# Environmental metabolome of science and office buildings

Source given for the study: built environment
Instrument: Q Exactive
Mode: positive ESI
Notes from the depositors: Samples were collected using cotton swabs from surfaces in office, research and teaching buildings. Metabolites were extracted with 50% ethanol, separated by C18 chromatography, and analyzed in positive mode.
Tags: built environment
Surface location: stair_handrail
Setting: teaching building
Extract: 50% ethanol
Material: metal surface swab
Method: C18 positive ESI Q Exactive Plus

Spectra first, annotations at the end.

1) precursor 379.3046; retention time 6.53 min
MAJOR [over 50%]: 89.0596 [C4H9O2+]
MODERATE [10 to 50%]: 57.0701 [C4H9+]; 71.0855 [C5H11+]; 85.1011 [C6H13+]; 133.0858 [C6H13O3+]; 239.1487 [C10H23O6+]
MINOR [up to 10%]: 67.0541; 69.0700; 73.0648 [C4H9O+]; 81.0698 [C6H9+]; 83.0855 [C6H11+]; 87.0440; 90.0630; 93.0699; 95.0856 [C7H11+]; 97.0648; 97.1012; 99.0804; 99.1166; 107.0702 [C4H11O3+]; 107.0852; 109.1012; 119.0856; 121.1008; 125.0959; 130.0862; 135.0440; 141.1639; 147.1167; 151.0962; 177.1121 [C8H17O4+]; 195.1225; 229.2162; 297.2403; 361.2376; 379.3008 [C20H43O6+ (precursor)]
2) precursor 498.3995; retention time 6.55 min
MAJOR [over 50%]: 59.0494 [C3H7O+]
MODERATE [10 to 50%]: 57.0702 [C4H9+]; 115.1117 [C7H15O+]; 117.0909 [C6H13O2+]; 173.1535 [C10H21O2+]
MINOR [up to 10%]: 55.0545; 57.0338; 60.0528; 67.0543; 69.0699; 71.0856; 81.0698; 83.0855; 85.1011; 87.0439; 89.0597 [C4H9O2+]; 93.0699; 95.0855; 97.1012; 99.0803; 100.0757; 101.0961; 103.0389; 107.0853; 109.1011; 119.0856; 121.1012; 125.0961; 133.0859; 171.1378; 174.1569; 175.1330; 177.1119; 231.1951; 293.2102; 481.3781
3) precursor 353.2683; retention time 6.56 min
MAJOR [over 50%]: 57.0702 [C4H9+]; 67.0543 [C5H7+]; 81.0699 [C6H9+]; 89.0596; 95.0855 [C7H11+]; 109.1012 [C8H13+]; 169.1223 [C10H17O2+]; 183.1380 [C11H19O2+]; 279.2317 [C18H31O2+ (C3H6O2 lost)]; 353.2687 [C21H37O4+ (precursor)]
MODERATE [10 to 50%]: 55.0545 [C4H7+]; 57.0338 [C3H5O+]; 69.0699 [C5H9+]; 71.0856 [C5H11+]; 79.0542 [C6H7+]; 83.0855 [C6H11+]; 85.1012 [C6H13+]; 93.0699 [C7H9+]; 97.1011 [C7H13+]; 99.0806 [C6H11O+]; 107.0855 [C8H11+]; 121.1011 [C9H13+]; 123.1167 [C9H15+]; 127.1117 [C8H15O+]; 133.0859; 135.1168 [C10H15+]; 137.1324 [C10H17+]; 153.1273 [C10H17O+]; 155.1426 [C10H19O+]; 169.1586 [C11H21O+]; 195.1226; 200.1279; 251.2372 [C17H31O+]; 261.2212 [C18H29O+ (C3H8O3 lost)]; 312.2538; 335.2808
4) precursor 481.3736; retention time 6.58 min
MAJOR [over 50%]: 59.0494 [C3H7O+]
MODERATE [10 to 50%]: 57.0702 [C4H9+]; 115.1117 [C7H15O+]; 173.1535 [C10H21O2+]
MINOR [up to 10%]: 55.0545 [C4H7+]; 57.0338 [C3H5O+]; 60.0528; 67.0544; 69.0699; 71.0856; 81.0699; 83.0854; 85.1010; 89.0597; 93.0698; 95.0492; 95.0855; 97.0648; 97.1011 [C7H13+]; 99.0439; 99.0803 [C6H11O+]; 100.0756; 101.0961 [C6H13O+]; 107.0857; 109.1012; 111.0805; 117.0910 [C6H13O2+]; 119.0855; 121.1012; 125.0961; 133.0857; 135.1179; 156.1384
5) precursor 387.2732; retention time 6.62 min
MAJOR [over 50%]: 101.0597 [C5H9O2+]; 111.0440 [C6H7O2+]; 129.0546 [C6H9O3+]; 147.0651 [C6H11O4+]
MODERATE [10 to 50%]: 55.0545 [C4H7+]; 57.0702 [C4H9+]; 67.0543 [C5H7+]; 69.0700 [C5H9+]; 71.0855 [C5H11+]; 81.0699 [C6H9+]; 83.0491 [C5H7O+]; 83.0855 [C6H11+]; 93.0699 [C7H9+]; 95.0855 [C7H11+]; 97.1012 [C7H13+]; 107.0855 [C8H11+]; 109.1013 [C8H13+]; 111.0805 [C7H11O+]; 121.1011 [C9H13+]; 123.1168 [C9H15+]; 125.0960 [C8H13O+]; 135.1168 [C10H15+]; 143.0704 [C7H11O3+]; 149.1324 [C11H17+]; 189.1123 [C9H17O4+]; 205.1950 [C15H25+]; 223.2056 [C15H27O+]; 241.2159 [C15H29O2+]
MINOR [up to 10%]: 59.0493 [C3H7O+]; 97.0650 [C6H9O+]; 129.0909 [C7H13O2+]; 139.1117 [C9H15O+]; 163.1482 [C12H19+]; 175.0963 [C8H15O4+]; 227.1270 [C12H19O4+]; 351.2532 [C21H35O4+ (2 H2O lost)]
6) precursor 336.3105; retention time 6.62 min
MAJOR [over 50%]: 89.0596; 151.0964 [C6H15O4+]
MODERATE [10 to 50%]: 57.0702 [C4H9+]; 71.0856 [C5H11+]; 85.1011 [C6H13+]; 133.0859; 319.2842 [C18H39O4+ (NH3 lost)]
MINOR [up to 10%]: 55.0545; 67.0544; 69.0700; 73.0648; 81.0699; 83.0855; 87.0441; 90.0629; 93.0698; 95.0854; 97.1011; 99.1168; 107.0702 [C4H11O3+]; 107.0854; 109.1012; 111.0439; 111.1167; 113.1321; 121.1010; 130.0862; 152.0994; 169.1952; 257.2475; 320.2870
7) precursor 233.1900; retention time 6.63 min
MAJOR [over 50%]: 233.1899 [C16H25O+ (precursor)]
MODERATE [10 to 50%]: 67.0543 [C5H7+]; 81.0699 [C6H9+]; 95.0855 [C7H11+]; 121.1011 [C9H13+]; 133.1011 [C10H13+]; 135.1167 [C10H15+ (C6H10O lost)]; 215.1793 [C16H23+ (H2O lost)]
MINOR [up to 10%]: 57.0702 [C4H9+]; 69.0699 [C5H9+]; 79.0542 [C6H7+]; 85.0648 [C5H9O+]; 91.0541 [C7H7+]; 93.0698 [C7H9+]; 97.0647 [C6H9O+]; 105.0698 [C8H9+]; 107.0855 [C8H11+]; 109.1011 [C8H13+]; 111.0804 [C7H11O+]; 117.0700 [C9H9+]; 119.0854 [C9H11+]; 123.1167 [C9H15+]; 131.0855 [C10H11+]; 145.1011 [C11H13+ (C5H12O lost)]; 147.1166 [C11H15+ (C5H10O lost)]; 149.0961 [C10H13O+ (C6H12 lost)]; 149.1323 [C11H17+ (C5H8O lost)]; 159.1167 [C12H15+ (C4H10O lost)]; 161.1325 [C12H17+ (C4H8O lost)]; 163.1114 [C11H15O+ (C5H10 lost)]; 173.1324 [C13H17+ (C3H8O lost)]; 175.1478 [C13H19+ (C3H6O lost)]; 177.1271 [C12H17O+ (C4H8 lost)]; 187.1484 [C14H19+ (C2H6O lost)]; 205.1950 [C15H25+ (CO lost)]; 216.1827
8) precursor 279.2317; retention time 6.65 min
MAJOR [over 50%]: 67.0543 [C5H7+]; 81.0699 [C6H9+]; 95.0855 [C7H11+]; 279.2315 [C18H31O2+ (precursor)]
MODERATE [10 to 50%]: 57.0702 [C4H9+]; 69.0700 [C5H9+]; 71.0856 [C5H11+]; 79.0542 [C6H7+]; 83.0855 [C6H11+]; 93.0699 [C7H9+]; 107.0855 [C8H11+]; 109.1012 [C8H13+]; 121.1011 [C9H13+]; 123.1167 [C9H15+]; 135.1168 [C10H15+]; 137.1325 [C10H17+]; 149.0233; 149.0961 [C10H13O+]; 149.1324 [C11H17+]; 173.1324; 261.2212 [C18H29O+ (H2O lost)]
MINOR [up to 10%]: 55.0545 [C4H7+]; 97.1011 [C7H13+]; 99.0804 [C6H11O+]; 105.0699 [C8H9+]; 109.0649 [C7H9O+]; 119.0855 [C9H11+]; 131.0856 [C10H11+]; 133.1011 [C10H13+]; 135.0804 [C9H11O+]; 151.1119 [C10H15O+]; 151.1482 [C11H19+]; 153.1274 [C10H17O+]; 159.1168; 163.1118 [C11H15O+]; 243.2106 [C18H27+ (2 H2O lost)]
9) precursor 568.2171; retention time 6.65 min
MAJOR [over 50%]: 149.0596 [C9H9O2+]
MODERATE [10 to 50%]: 105.0335 [C7H5O+]; 193.0859 [C11H13O3+]
MINOR [up to 10%]: 150.0630; 194.0892; 341.1017
10) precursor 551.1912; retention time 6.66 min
MAJOR [over 50%]: 149.0596 [C9H9O2+]
MODERATE [10 to 50%]: 105.0334 [C7H5O+]; 193.0859 [C11H13O3+]
MINOR [up to 10%]: 81.0700; 95.0854; 125.0959; 150.0630
11) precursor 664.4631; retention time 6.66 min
MAJOR [over 50%]: 89.0596 [C4H9O2+]; 133.0858 [C6H13O3+]
MODERATE [10 to 50%]: 57.0702 [C4H9+]; 87.0440 [C4H7O2+]; 121.0647 [C8H9O+]; 147.0802 [C10H11O+]; 165.0909 [C10H13O2+]; 177.1122 [C8H17O4+]; 184.0732 [C9H12O4+•]; 233.1898 [C16H25O+]; 277.2159 [C18H29O2+]; 647.4371 [C34H63O11+ (NH3 lost)]
MINOR [up to 10%]: 59.0494 [C3H7O+]; 81.0700 [C6H9+]; 83.0854 [C6H11+]; 93.0698 [C7H9+]; 95.0854 [C7H11+]; 97.1013 [C7H13+]; 107.0856 [C8H11+]; 109.1011 [C8H13+]; 119.0855 [C9H11+]; 121.1013 [C9H13+]; 125.0960 [C8H13O+]; 130.0859; 131.0704 [C6H11O3+]; 135.0807 [C9H11O+]; 149.0960 [C10H13O+]; 163.1117 [C11H15O+]; 167.1066 [C10H15O2+]; 175.0962 [C8H15O4+]; 191.1062 [C12H15O2+]; 209.1166 [C12H17O3+]; 221.1378 [C10H21O5+]; 227.1269 [C12H19O4+]; 321.2422 [C20H33O3+]; 535.3132
12) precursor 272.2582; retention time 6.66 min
MAJOR [over 50%]: 62.0602 [C2H8NO+]
MODERATE [10 to 50%]: 255.2315; 272.2581 [C16H34NO2+ (precursor)]
MINOR [up to 10%]: 57.0701 [C4H9+]; 63.0636; 67.0543 [C5H7+]; 69.0699 [C5H9+]; 71.0855 [C5H11+]; 81.0698 [C6H9+]; 83.0854 [C6H11+]; 85.1011 [C6H13+]; 95.0854 [C7H11+]; 97.1011; 109.1011; 111.1168; 123.1168; 127.1117; 211.2057; 254.2473 [C16H32NO+ (H2O lost)]; 256.2346
13) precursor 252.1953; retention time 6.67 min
MAJOR [over 50%]: 252.1957 [C15H26NO2+ (precursor)]
MODERATE [10 to 50%]: 105.0335 [C7H5O+]; 150.1276 [C10H16N+]; 197.0120; 206.1901 [C14H24N+ (CH2O2 lost)]
MINOR [up to 10%]: 55.0545; 57.0701 [C4H9+]; 67.0543 [C5H7+]; 69.0699 [C5H9+]; 71.0856 [C5H11+]; 81.0699 [C6H9+]; 83.0855 [C6H11+]; 93.0698 [C7H9+]; 94.0650 [C6H8N+]; 95.0492; 95.0855 [C7H11+]; 106.0369; 107.0855 [C8H11+]; 109.1012 [C8H13+]; 119.0855; 121.1011 [C9H13+]; 123.1167; 133.1011; 135.1168 [C10H15+]; 136.1119 [C9H14N+]; 138.1276 [C9H16N+]; 164.1432 [C11H18N+ (C4H8O2 lost)]; 179.0017; 182.1175 [C10H16NO2+ (C5H10 lost)]; 196.1333 [C11H18NO2+ (C4H8 lost)]; 205.1951; 207.1934; 209.0646; 215.0225; 220.0274; 232.0804
14) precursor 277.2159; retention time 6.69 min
MAJOR [over 50%]: 93.0698 [C7H9+]; 135.1167 [C10H15+]; 277.2160 [C18H29O2+ (precursor)]
MODERATE [10 to 50%]: 57.0701 [C4H9+]; 67.0543 [C5H7+]; 69.0699 [C5H9+]; 71.0855 [C5H11+]; 79.0542 [C6H7+]; 81.0698 [C6H9+]; 83.0854 [C6H11+]; 95.0854 [C7H11+]; 99.0804 [C6H11O+]; 105.0698 [C8H9+]; 107.0854 [C8H11+]; 109.1012 [C8H13+]; 119.0855 [C9H11+]; 121.1011 [C9H13+]; 133.1010 [C10H13+]; 149.1324 [C11H17+]; 151.1116 [C10H15O+]; 161.1322 [C12H17+]; 179.1069 [C11H15O2+ (C7H14 lost)]; 179.1429 [C12H19O+ (C6H10O lost)]; 235.1690 [C15H23O2+ (C3H6 lost)]
MINOR [up to 10%]: 55.0545 [C4H7+]; 83.0491 [C5H7O+]; 91.0542 [C7H7+]; 95.0491 [C6H7O+]; 97.0647 [C6H9O+]; 131.0857 [C10H11+]; 145.1013 [C11H13+]; 147.1166 [C11H15+]; 163.1116 [C11H15O+]; 221.1531 [C14H21O2+ (C4H8 lost)]; 236.1729; 259.2057 [C18H27O+ (H2O lost)]
15) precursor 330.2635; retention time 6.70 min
MAJOR [over 50%]: 106.0498 [C3H8NO3+]
MODERATE [10 to 50%]: 60.0446 [C2H6NO+]; 95.0855 [C7H11+]
MINOR [up to 10%]: 55.0546; 57.0702 [C4H9+]; 58.0654; 67.0543 [C5H7+]; 69.0699 [C5H9+]; 71.0855 [C5H11+]; 74.0600; 76.0393; 81.0698 [C6H9+]; 83.0854 [C6H11+]; 85.0647; 85.1011; 88.0392 [C3H6NO2+]; 93.0698; 97.1012 [C7H13+]; 101.0596; 102.0549; 104.0706; 107.0854; 109.1011 [C8H13+]; 111.0440; 111.1166; 119.0851; 120.0653 [C4H10NO3+]; 121.1010; 123.1166; 125.0960; 129.0545; 133.1008; 135.1167; 147.1164; 312.2531; 330.2626 [C18H36NO4+ (precursor)]
16) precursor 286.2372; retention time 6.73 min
MAJOR [over 50%]: 76.0393 [C2H6NO2+]
MODERATE [10 to 50%]: 57.0701 [C4H9+]; 71.0856 [C5H11+]; 81.0699 [C6H9+]; 85.1011 [C6H13+]; 95.0855 [C7H11+]; 113.0596
MINOR [up to 10%]: 55.0545 [C4H7+]; 67.0544 [C5H7+]; 69.0335; 69.0699 [C5H9+]; 77.0427; 83.0855 [C6H11+]; 85.0646 [C5H9O+]; 90.0549; 93.0699 [C7H9+]; 97.1011 [C7H13+]; 99.0805; 107.0854; 109.1011 [C8H13+]; 111.1168 [C8H15+]; 121.1007; 123.1167 [C9H15+]; 135.1169; 137.1325 [C10H17+]; 141.0909; 169.1223; 193.1951; 211.2054; 251.2002; 269.2121; 286.2379 [C16H32NO3+ (precursor)]
17) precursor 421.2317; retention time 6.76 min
MAJOR [over 50%]: 421.2321 [C18H39NaO7P+ (precursor)]
MODERATE [10 to 50%]: 146.9816 [C2H5NaO4P+]; 221.0547 [C6H15NaO5P+]; 321.1433 [C12H27NaO6P+]
MINOR [up to 10%]: 120.9660; 141.0886 [C6H14NaO2+]; 203.0443 [C6H13NaO4P+]; 322.1470; 341.2656 [C18H38NaO4+ (HPO3 lost)]; 342.2690
18) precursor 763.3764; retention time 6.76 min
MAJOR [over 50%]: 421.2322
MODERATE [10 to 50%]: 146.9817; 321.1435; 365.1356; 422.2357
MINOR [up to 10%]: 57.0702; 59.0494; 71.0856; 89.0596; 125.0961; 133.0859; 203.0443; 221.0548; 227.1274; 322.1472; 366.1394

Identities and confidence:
1 (379.3046): Ion formula C20H43O6+; adduct and structure open. Class: Organooxygen compounds.
2 (498.3995): C25H56NO8+; most likely C25H52O8 as [M+NH4]+. No structure assigned. Class: Organooxygen compounds.
Chance of each structure for C25H52O8 [M+NH4]+: CCCCOCC(C)OCC(C)OCC(C)OCC(C)OCC(C)OCC(C)OCC(C)O 0.36; CCCCOC(C)COC(C)COC(C)COC(C)COC(C)COC(C)COC(C)CO 0.07; CCC(C)OCC(C)OCC(C)OCC(C)OCC(C)OCC(C)OCC(C)OCC(C)O 0.05; CC(C)COC(C)COC(C)COC(C)COC(C)COC(C)COC(C)COC(C)CO 0.04; not listed 0.48
3 (353.2683): Ion formula C21H37O4+; adduct and structure open.
4 (481.3736): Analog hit: PPG (8) | CC(O)COC(C)COC(C)COC(C)COC(C)COC(C)COC(C)COC(C)CO | [M+H]+ | delta -1.9793 | +CH2 -O. Likely C25H52O8, observed as [M+H]+. The link is tentative.
5 (387.2732): C21H39O6+; most likely C21H38O6 as [M+H]+. No structure assigned. Class: Fatty Acyls.
6 (336.3105): Triethylene Glycol Monododecyl Ether, CCCCCCCCCCCCOCCOCCOCCO or a close isomer (C18H38O4, [M+NH4]+). Class: Organooxygen compounds.
Chance of each structure for C18H38O4 [M+NH4]+: Triethylene Glycol Monododecyl Ether, CCCCCCCCCCCCOCCOCCOCCO 0.35; 2-[2-[2-(10-methylundecoxy)ethoxy]ethoxy]ethanol, CC(C)CCCCCCCCCOCCOCCOCCO 0.06; 2-[2-[2-(3-methylundecoxy)ethoxy]ethoxy]ethanol, CCCCCCCCC(C)CCOCCOCCOCCO 0.05; 2-[2-[2-(9-methylundecoxy)ethoxy]ethoxy]ethanol, CCC(C)CCCCCCCCOCCOCCOCCO 0.04; 2-[2-[2-(5-methylundecoxy)ethoxy]ethoxy]ethanol, CCCCCCC(C)CCCCOCCOCCOCCO 0.03; not listed 0.47
7 (233.1900): Ion formula C16H25O+; adduct and structure open. Possibly formed in the source.
8 (279.2317): Ion formula C18H31O2+; adduct and structure open. Class: Fatty Acyls.
9 (568.2171): C30H34NO10+; most likely C30H30O10 as [M+NH4]+. No structure assigned.
Chance of each structure for C30H30O10 [M+NH4]+: O=C(OCCOCCOC(=O)c1ccccc1C(=O)OCCOCCOC(=O)c1ccccc1)c1ccccc1 (in silico) 0.19; not listed 0.81
10 (551.1912): Ion formula C30H31O10+; adduct and structure open. Class: Benzene and substituted derivatives.
11 (664.4631): Precursor ion composition C34H66NO11+; no structure assigned.
12 (272.2582): Neutral formula C16H33NO2 ([M+H]+); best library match Myristoyl Ethanolamide, SMILES CCCCCCCCCCCCCC(=O)NCCO. Branching and double-bond position are not determined by this spectrum. Belongs to Organic nitrogen compounds / Organonitrogen compounds.
13 (252.1953): Ion formula C15H26NO2+; adduct and structure open.
14 (277.2159): Ion formula C18H29O2+; adduct and structure open. Possibly formed in the source.
15 (330.2635): C18H36NO4+; most likely C18H35NO4 as [M+H]+. No structure assigned. Class: Carboxylic acids and derivatives.
16 (286.2372): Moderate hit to Gly-C14:0, CCCCCCCCCCCCCC(=O)NCC(=O)O; C16H31NO3 as [M+H]+. The formula is firmer than the structure. Chain isomers are possible. Class: Organic acids and derivatives / Carboxylic acids and derivatives.
17 (421.2317): Ion formula C18H39NaO7P+; adduct and structure open. Class: Organic phosphoric acids and derivatives.
18 (763.3764): No confident match or formula.
